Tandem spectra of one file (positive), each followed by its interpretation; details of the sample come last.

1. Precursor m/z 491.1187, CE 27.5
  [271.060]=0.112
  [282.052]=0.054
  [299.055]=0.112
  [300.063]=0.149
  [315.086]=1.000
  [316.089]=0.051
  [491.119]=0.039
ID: C23H23O12+; most likely C23H22O12 as [M+H]+. No structure assigned. Class: Flavonoids.
Annotated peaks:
271.060 C15H11O5+
299.055 C16H11O6+
300.063 C16H12O6+•
315.086 C17H15O6+
491.119 C23H23O12+ precursor

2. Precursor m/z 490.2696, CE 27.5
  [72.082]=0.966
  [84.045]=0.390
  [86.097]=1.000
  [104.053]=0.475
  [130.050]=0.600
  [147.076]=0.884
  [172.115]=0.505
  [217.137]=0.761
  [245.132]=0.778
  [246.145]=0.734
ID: C21H40N5O6S+; most likely C21H39N5O6S as [M+H]+. No structure assigned.
Annotated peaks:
72.082 C4H10N+
84.045 C4H6NO+
86.097 C5H12N+
104.053 C4H10NS+
130.050 C5H8NO3+
147.076 C5H11N2O3+
172.115 C9H18NS+
217.137 C10H21N2OS+
245.132 C11H21N2O2S+
246.145 C10H20N3O4+

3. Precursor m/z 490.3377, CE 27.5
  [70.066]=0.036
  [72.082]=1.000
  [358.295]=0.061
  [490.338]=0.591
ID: No confident match or formula.
